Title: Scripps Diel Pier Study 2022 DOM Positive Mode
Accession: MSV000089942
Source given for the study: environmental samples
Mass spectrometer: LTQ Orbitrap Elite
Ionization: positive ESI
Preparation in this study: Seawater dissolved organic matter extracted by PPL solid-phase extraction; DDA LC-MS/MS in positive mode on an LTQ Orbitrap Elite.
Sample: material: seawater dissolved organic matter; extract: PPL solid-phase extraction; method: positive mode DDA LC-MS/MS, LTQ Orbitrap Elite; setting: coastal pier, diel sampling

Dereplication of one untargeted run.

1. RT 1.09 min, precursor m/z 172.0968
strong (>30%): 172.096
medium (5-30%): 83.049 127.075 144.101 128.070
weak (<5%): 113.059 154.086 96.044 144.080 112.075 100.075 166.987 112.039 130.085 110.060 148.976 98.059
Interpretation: Tentative composition C8H14NO3+.
Fragment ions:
172.096 C8H14NO3+ (precursor)
154.086 C8H12NO2+
144.101 C7H14NO2+
130.085 C6H12NO2+
128.070 C6H10NO2+
127.075 C7H11O2+
113.059 C6H9O2+
112.075 C6H10NO+
112.039 C5H6NO2+
110.060 C6H8NO+
100.075 C5H10NO+
98.059 C5H8NO+
96.044 C5H6NO+
83.049 C5H7O+

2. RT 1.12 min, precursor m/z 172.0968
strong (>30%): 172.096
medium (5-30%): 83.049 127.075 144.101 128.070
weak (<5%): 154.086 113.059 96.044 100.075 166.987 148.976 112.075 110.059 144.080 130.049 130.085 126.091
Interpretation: Tentative composition C8H14NO3+.
Fragment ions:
172.096 C8H14NO3+ (precursor)
154.086 C8H12NO2+
144.101 C7H14NO2+
130.085 C6H12NO2+
130.049 C5H8NO3+
128.070 C6H10NO2+
127.075 C7H11O2+
126.091 C7H12NO+
113.059 C6H9O2+
112.075 C6H10NO+
110.059 C6H8NO+
100.075 C5H10NO+
96.044 C5H6NO+
83.049 C5H7O+

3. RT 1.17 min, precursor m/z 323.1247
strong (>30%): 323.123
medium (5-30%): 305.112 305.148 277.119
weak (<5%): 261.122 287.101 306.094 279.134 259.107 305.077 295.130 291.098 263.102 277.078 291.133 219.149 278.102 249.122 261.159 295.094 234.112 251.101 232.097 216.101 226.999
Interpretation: Composition C15H19N2O6+; not identified further.
Fragment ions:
323.123 C15H19N2O6+ (precursor)
305.112 C15H17N2O5+
287.101 C15H15N2O4+
263.102 C13H15N2O4+
261.122 C14H17N2O3+
259.107 C14H15N2O3+
251.101 C12H15N2O4+
249.122 C13H17N2O3+
234.112 C13H16NO3+
232.097 C13H14NO3+
216.101 C13H14NO2+

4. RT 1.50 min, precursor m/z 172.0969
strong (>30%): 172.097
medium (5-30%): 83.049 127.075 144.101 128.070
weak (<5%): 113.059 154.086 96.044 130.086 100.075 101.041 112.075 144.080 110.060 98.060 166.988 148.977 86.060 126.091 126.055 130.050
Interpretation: Tentative composition C8H14NO3+.
Fragment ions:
172.097 C8H14NO3+ (precursor)
154.086 C8H12NO2+
144.101 C7H14NO2+
130.086 C6H12NO2+
130.050 C5H8NO3+
128.070 C6H10NO2+
127.075 C7H11O2+
126.091 C7H12NO+
126.055 C6H8NO2+
113.059 C6H9O2+
112.075 C6H10NO+
110.060 C6H8NO+
100.075 C5H10NO+
98.060 C5H8NO+
96.044 C5H6NO+
86.060 C4H8NO+
83.049 C5H7O+

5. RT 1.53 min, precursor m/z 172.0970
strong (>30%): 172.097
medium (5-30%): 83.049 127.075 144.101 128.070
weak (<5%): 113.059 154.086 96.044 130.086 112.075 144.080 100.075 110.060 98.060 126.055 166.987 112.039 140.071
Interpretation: Tentative composition C8H14NO3+.
Fragment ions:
172.097 C8H14NO3+ (precursor)
154.086 C8H12NO2+
144.101 C7H14NO2+
140.071 C7H10NO2+
130.086 C6H12NO2+
128.070 C6H10NO2+
127.075 C7H11O2+
126.055 C6H8NO2+
113.059 C6H9O2+
112.075 C6H10NO+
112.039 C5H6NO2+
110.060 C6H8NO+
100.075 C5H10NO+
98.060 C5H8NO+
96.044 C5H6NO+
83.049 C5H7O+

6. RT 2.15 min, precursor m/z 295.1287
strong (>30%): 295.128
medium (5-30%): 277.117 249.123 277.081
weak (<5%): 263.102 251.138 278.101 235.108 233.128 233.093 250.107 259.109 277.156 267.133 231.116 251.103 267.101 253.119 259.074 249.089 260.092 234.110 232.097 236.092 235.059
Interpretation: Composition C14H19N2O5+; not identified further.
Fragment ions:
295.128 C14H19N2O5+ (precursor)
278.101 C14H16NO5+
277.117 C14H17N2O4+
267.133 C13H19N2O4+
263.102 C13H15N2O4+
251.138 C13H19N2O3+
250.107 C13H16NO4+
249.123 C13H17N2O3+
235.059 C12H11O5+
233.128 C13H17N2O2+
232.097 C13H14NO3+

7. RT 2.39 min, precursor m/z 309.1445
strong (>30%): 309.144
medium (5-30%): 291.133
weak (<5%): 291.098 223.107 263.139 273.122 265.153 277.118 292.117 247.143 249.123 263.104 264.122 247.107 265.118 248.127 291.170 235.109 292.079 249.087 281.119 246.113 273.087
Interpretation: Composition C15H21N2O5+; not identified further.
Fragment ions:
309.144 C15H21N2O5+ (precursor)
292.117 C15H18NO5+
291.133 C15H19N2O4+
277.118 C14H17N2O4+
273.122 C15H17N2O3+
265.153 C14H21N2O3+
265.118 C13H17N2O4+
264.122 C14H18NO4+
249.123 C13H17N2O3+
248.127 C14H18NO3+
247.143 C14H19N2O2+
247.107 C13H15N2O3+
223.107 C11H15N2O3+

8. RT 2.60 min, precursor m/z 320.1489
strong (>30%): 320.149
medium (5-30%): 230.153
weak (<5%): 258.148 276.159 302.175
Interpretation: Composition C17H22NO5+; not identified further.
Fragment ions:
320.149 C17H22NO5+ (precursor)
276.159 C16H22NO3+
258.148 C16H20NO2+
230.153 C15H20NO+

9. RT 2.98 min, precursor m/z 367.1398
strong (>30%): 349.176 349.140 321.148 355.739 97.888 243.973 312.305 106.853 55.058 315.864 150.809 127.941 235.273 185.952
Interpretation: Not annotated.

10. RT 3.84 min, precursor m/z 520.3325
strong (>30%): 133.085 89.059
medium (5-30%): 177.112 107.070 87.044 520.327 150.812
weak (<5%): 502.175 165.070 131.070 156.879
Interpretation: C22H46O12, seen as [M+NH4]+; assigned to undecaethylene glycol, OCCOCCOCCOCCOCCOCCOCCOCCOCCOCCOCCO. Likely class: Organooxygen compounds.
Chance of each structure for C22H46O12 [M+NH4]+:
0.93 undecaethylene glycol, OCCOCCOCCOCCOCCOCCOCCOCCOCCOCCOCCO
0.07 not listed
Fragment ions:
520.327 C22H50NO12+ (precursor)
177.112 C8H17O4+
165.070 C13H9+
133.085 C6H13O3+
131.070 C6H11O3+
107.070 C4H11O3+
89.059 C4H9O2+
87.044 C4H7O2+

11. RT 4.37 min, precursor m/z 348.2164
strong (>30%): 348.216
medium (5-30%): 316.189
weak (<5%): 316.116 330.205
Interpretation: C20H30NO4+; most likely C20H29NO4 as [M+H]+. No structure assigned.
Fragment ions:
348.216 C20H30NO4+ (precursor)
330.205 C20H28NO3+
316.189 C19H26NO3+

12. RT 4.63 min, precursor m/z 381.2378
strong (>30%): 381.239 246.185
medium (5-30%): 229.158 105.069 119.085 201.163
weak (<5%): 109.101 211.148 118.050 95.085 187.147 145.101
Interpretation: Ion C20H33N2O5+; neutral C20H32N2O5, RDBE 6; structure open.
Fragment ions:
381.239 C20H33N2O5+ (precursor)
246.185 C16H24NO+
229.158 C16H21O+
201.163 C15H21+
187.147 C14H19+
145.101 C11H13+
119.085 C9H11+
118.050 C4H8NO3+
109.101 C8H13+
105.069 C8H9+
95.085 C7H11+
